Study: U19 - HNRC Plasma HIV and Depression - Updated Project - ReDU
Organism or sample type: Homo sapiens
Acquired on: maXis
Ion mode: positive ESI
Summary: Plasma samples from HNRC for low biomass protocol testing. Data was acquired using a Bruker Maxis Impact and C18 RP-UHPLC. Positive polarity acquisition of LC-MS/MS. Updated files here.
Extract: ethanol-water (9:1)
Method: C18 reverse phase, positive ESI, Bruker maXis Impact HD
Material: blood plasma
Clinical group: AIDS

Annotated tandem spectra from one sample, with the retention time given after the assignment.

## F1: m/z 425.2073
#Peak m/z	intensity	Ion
351.1706	100.0	C21H23N2O3+ (C3H6O2 lost)
190.0865	63.2	C11H12NO2+
352.1743	20.6
164.0710	11.2	C9H10NO2+
425.2077	9.1	precursor
191.0902	8.9
118.0649	8.7	C8H8N+
144.0812	4.4	C10H10N+
## F2: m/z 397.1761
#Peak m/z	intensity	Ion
351.1707	100.0	C21H23N2O3+ (CH2O2 lost)
190.0862	75.9	C11H12NO2+
352.1738	21.7
164.0702	17.3	C9H10NO2+
118.0654	16.9	C8H8N+
191.0894	10.2
117.0699	5.9	C9H9+
397.1761	5.5	precursor
144.0809	4.8	C10H10N+
91.0539	4.0	C7H7+ benzyl/tropylium
## F3: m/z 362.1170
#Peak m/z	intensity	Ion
150.0910	100.0	C9H12NO+
149.0707	58.0	C8H9N2O+
168.1019	54.6	C9H14NO2+ (C8H6N2O2S lost)
120.0807	47.9	C8H10N+
298.1548	38.6	C17H20N3O2+ (O2S lost)
195.0219	37.8
151.0979	34.3
136.0754	31.8	C8H10NO+
166.0863	27.4	C9H12NO2+ (C8H8N2O2S lost)
362.1165	20.9	precursor
283.1315	16.1	C16H17N3O2+•
268.1082	10.4
299.1584	8.5
214.0529	7.8	C9H12NO3S+ (C8H8N2O lost)
167.0275	7.3
93.0701	6.8	C7H9+
121.0858	5.7
134.0473	5.5
## F4: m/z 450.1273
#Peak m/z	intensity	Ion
307.0928	100.0
289.0820	61.2
450.1270	32.7	precursor
145.0259	23.9
308.0956	17.6
290.0849	11.0
407.1222	5.0	C20H18F3N2O4+ (HNCO lost)
## F5: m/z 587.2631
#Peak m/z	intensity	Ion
539.2554	100.0
231.1134	87.3
360.1542	73.3	C17H16N10+•
120.0809	66.6
175.1185	64.6	C6H15N4O2+
171.0757	63.3	C7H11N2O3+
259.1087	54.0	C14H15N2O3+
452.2257	52.0
272.1368	51.2
161.0909	45.6
136.0753	45.2	C8H10NO+
429.1767	44.7	C22H21N8O2+ (C7H11FN2O lost)
173.0917	44.6	C7H13N2O3+
411.1658	42.9	C22H19N8O+ (C7H13FN2O2 lost)
189.0860	41.8
289.1639	41.2
116.0711	32.2	C5H10NO2+
223.1082	27.6	C11H15N2O3+

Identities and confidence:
F1 (425.2073): Neutral formula C24H28N2O5 ([M+H]+); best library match benazepril, SMILES CCOC(=O)C(CCc1ccccc1)NC1CCc2ccccc2N(CC(=O)O)C1=O. RT = 4.9 min
F2 (397.1761): Level 2: Benazeprilat | C22H24N2O5 | [M+H]+ | C(CC(NC1CCc2ccccc2N(CC(=O)O)C1=O)C(=O)O)c1ccccc1 Isomers are not excluded. RT = 4.1 min
F3 (362.1170): Formula C17H19N3O4S, ion [M+H]+. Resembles Omeprazole sulfone (O(C)c1ccc2[nH]c(S(=O)(=O)Cc3ncc(C)c(OC)c3C)nc2c1) but not peak for peak; possibly an isomer. RT = 4.5 min
F4 (450.1273): Ion C21H19F3N3O5+, likely [M+H]+ of C21H18F3N3O5; structure open. RT = 5.3 min.
Ranked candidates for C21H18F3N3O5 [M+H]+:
  Bictegravir, O=C(NCc1c(F)cc(F)cc1F)c1cn2c(c(O)c1=O)C(=O)N1C3CCC(C3)OC1C2, p=0.30
  CC1C=CC(O)C2CN1C(=O)c1c(O)c(=O)c(C(=O)NCc3c(F)cc(F)cc3F)cn12, p=0.05
  O=C(NCc1c(F)cc(F)cc1F)c1cn2c(c(O)c1=O)C(=O)N(C1CC1)C1OCCC12, p=0.04
  something else, p=0.61
F5 (587.2631): C29H32FN10O3+ fits the precursor and fragments; [M+H]+ of C29H31FN10O3. Structure not assigned. RT = 3.5 min
